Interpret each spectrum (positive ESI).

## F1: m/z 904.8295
[95.085, 16] "C7H11+"
[265.253, 13] "C18H33O+"
[599.500, 17]
[601.519, 68]
[603.533, 50] "C39H71O4+"
[605.550, 25] "C39H73O4+"
[621.484, 14]
[623.500, 100]
[624.501, 18]
[625.516, 50]
Identity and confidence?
triacylglycerol; TG 54:2; C57H106O6; [M+NH4]+. RT = 1735 s

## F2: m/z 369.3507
[109.101, 6] "C8H13+"
[135.117, 11] "C10H15+"
[147.117, 14] "C11H15+"
[149.132, 6] "C11H17+"
[161.132, 15] "C12H17+"
[175.148, 7] "C13H19+"
[215.180, 5] "C16H23+"
[243.211, 6] "C18H27+"
[259.242, 6] "C19H31+"
[369.352, 100] "C27H45+ precursor"
Identity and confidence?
Ion formula C27H45+; adduct and structure open. RT = 1738 s

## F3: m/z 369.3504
[109.101, 7] "C8H13+"
[135.117, 10] "C10H15+"
[147.117, 14] "C11H15+"
[149.132, 7] "C11H17+"
[161.132, 16] "C12H17+"
[175.148, 7] "C13H19+"
[215.179, 5] "C16H23+"
[243.211, 6] "C18H27+"
[259.242, 6] "C19H31+"
[369.351, 100] "C27H45+ precursor"
Identity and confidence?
Ion formula C27H45+; adduct and structure open. Likely class: Steroids and steroid derivatives. RT = 1749 s

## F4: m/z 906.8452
[95.085, 15] "C7H11+"
[97.101, 10] "C7H13+"
[109.101, 13] "C8H13+"
[265.251, 17] "C18H33O+"
[337.690, 8]
[577.522, 13]
[605.551, 100] "C39H73O4+"
[607.566, 57] "C39H75O4+"
[633.584, 9] "C41H77O4+"
[738.041, 8]
Which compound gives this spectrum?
Lipid: TG 54:1 (C57H108O6, [M+NH4]+). RT = 1755 s

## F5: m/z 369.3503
[109.101, 7] "C8H13+"
[135.117, 11] "C10H15+"
[147.117, 14] "C11H15+"
[149.132, 7] "C11H17+"
[161.132, 15] "C12H17+"
[175.148, 7] "C13H19+"
[215.179, 5] "C16H23+"
[243.211, 7] "C18H27+"
[259.242, 6] "C19H31+"
[369.352, 100] "C27H45+ precursor"
Identity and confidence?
Ion formula C27H45+; adduct and structure open. RT = 1757 s

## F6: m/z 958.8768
[95.085, 30] "C7H11+"
[109.101, 22] "C8H13+"
[263.237, 17] "C18H31O+"
[265.252, 18] "C18H33O+"
[601.519, 100] "C39H69O4+"
[602.522, 16]
[659.597, 98] "C43H79O4+"
[660.600, 19]
[661.613, 100] "C43H81O4+"
[662.617, 19]
What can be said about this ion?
Lipid: TG 58:3 (C61H112O6, [M+NH4]+). RT = 1762 s

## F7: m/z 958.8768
[573.494, 5]
[601.518, 100] "C39H69O4+"
[603.531, 7]
[657.609, 5]
[659.632, 83] "C44H83O3+"
[661.573, 78] "C42H77O5+"
[685.620, 5]
[687.608, 4]
[923.861, 9]
[941.814, 50]
What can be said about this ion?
Best ion formula, uncertain: C61H116NO6+. RT = 1763 s

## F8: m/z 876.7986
[95.085, 12] "C7H11+"
[109.101, 6] "C8H13+"
[121.101, 6] "C9H13+"
[135.117, 4] "C10H15+"
[239.237, 6] "C16H31O+"
[247.242, 5] "C18H31+"
[265.252, 14] "C18H33O+"
[575.504, 4] "C37H67O4+"
[577.518, 100] "C37H69O4+"
[603.534, 55] "C39H71O4+"
Identity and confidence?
triacylglycerol; TG 52:2; C55H102O6; [M+NH4]+. RT = 1763 s

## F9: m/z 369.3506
[109.101, 6] "C8H13+"
[135.117, 10] "C10H15+"
[147.117, 13] "C11H15+"
[149.132, 6] "C11H17+"
[161.132, 15] "C12H17+"
[175.148, 7] "C13H19+"
[215.180, 6] "C16H23+"
[243.211, 6] "C18H27+"
[259.242, 6] "C19H31+"
[369.352, 100] "C27H45+ precursor"
What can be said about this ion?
Ion formula C27H45+; adduct and structure open. Likely class: Steroids and steroid derivatives. RT = 1769 s

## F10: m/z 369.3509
[109.101, 6] "C8H13+"
[135.117, 10] "C10H15+"
[147.117, 13] "C11H15+"
[149.133, 6] "C11H17+"
[161.133, 15] "C12H17+"
[175.148, 7] "C13H19+"
[189.164, 5] "C14H21+"
[243.211, 6] "C18H27+"
[259.242, 6] "C19H31+"
[369.352, 100] "C27H45+ precursor"
Which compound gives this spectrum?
Ion formula C27H45+; adduct and structure open. Likely class: Steroids and steroid derivatives. RT = 1785 s

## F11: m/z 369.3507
[109.101, 7] "C8H13+"
[135.117, 10] "C10H15+"
[147.117, 12] "C11H15+"
[149.133, 7] "C11H17+"
[161.133, 16] "C12H17+"
[175.148, 7] "C13H19+"
[243.211, 6] "C18H27+"
[257.227, 6] "C19H29+"
[259.242, 5] "C19H31+"
[369.352, 100] "C27H45+ precursor"
Annotation?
Ion formula C27H45+; adduct and structure open. Likely class: Steroids and steroid derivatives. RT = 1798 s

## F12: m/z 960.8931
[95.085, 53] "C7H11+"
[575.503, 51] "C37H67O4+"
[576.507, 56]
[603.533, 55] "C39H71O4+"
[604.538, 89]
[661.613, 75] "C43H81O4+"
[662.616, 100]
[663.628, 89] "C43H83O4+"
[664.634, 90]
[688.629, 64]
Identity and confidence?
Lipid: TG 58:2 (C61H114O6, [M+NH4]+). RT = 1802 s

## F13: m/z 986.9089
[95.085, 30] "C7H11+"
[109.101, 23] "C8H13+"
[123.117, 16] "C9H15+"
[265.252, 17] "C18H33O+"
[601.519, 63] "C39H69O4+"
[602.522, 84]
[687.627, 49] "C45H83O4+"
[688.631, 95]
[689.643, 57] "C45H85O4+"
[690.648, 100]
Identity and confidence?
Level 3: TG 60:3 | C63H116O6 | [M+NH4]+. RT = 1803 s

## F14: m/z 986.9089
[601.545, 100] "C39H71NO3+•"
[687.736, 80] "C48H95O+"
[689.632, 82] "C44H83NO4+•"
[951.929, 7]
[969.905, 43] "C63H119NO5+•"
Best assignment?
Ion formula C63H120NO6+; adduct and structure open. Likely class: Glycerolipids. RT = 1804 s

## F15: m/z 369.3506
[109.101, 6] "C8H13+"
[135.117, 10] "C10H15+"
[147.117, 13] "C11H15+"
[149.132, 6] "C11H17+"
[161.132, 14] "C12H17+"
[175.148, 7] "C13H19+"
[215.179, 5] "C16H23+"
[243.211, 6] "C18H27+"
[259.242, 6] "C19H31+"
[369.352, 100] "C27H45+ precursor"
What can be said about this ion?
Ion formula C27H45+; adduct and structure open. RT = 1811 s

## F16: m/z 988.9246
[95.086, 9] "C7H11+"
[97.100, 7] "C7H13+"
[111.117, 8] "C8H15+"
[175.783, 8]
[265.252, 17] "C18H33O+"
[521.081, 8]
[603.535, 54] "C39H71O4+"
[689.642, 100] "C45H85O4+"
[807.378, 7]
[925.402, 7]
Identity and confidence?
Lipid: TG 60:2 (C63H118O6, [M+NH4]+). RT = 1845 s

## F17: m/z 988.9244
[95.085, 32] "C7H11+"
[109.101, 24] "C8H13+"
[123.117, 16] "C9H15+"
[263.237, 14] "C18H31O+"
[575.503, 49] "C37H67O4+"
[603.534, 79] "C39H71O4+"
[687.627, 51] "C45H83O4+"
[689.643, 60] "C45H85O4+"
[691.659, 100] "C45H87O4+"
[715.659, 47] "C47H87O4+"
Best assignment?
[M+NH4]+ of TG 60:2, C63H118O6 (rule-based lipid annotation). RT = 1858 s

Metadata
Organism or sample type: Homo sapiens
Run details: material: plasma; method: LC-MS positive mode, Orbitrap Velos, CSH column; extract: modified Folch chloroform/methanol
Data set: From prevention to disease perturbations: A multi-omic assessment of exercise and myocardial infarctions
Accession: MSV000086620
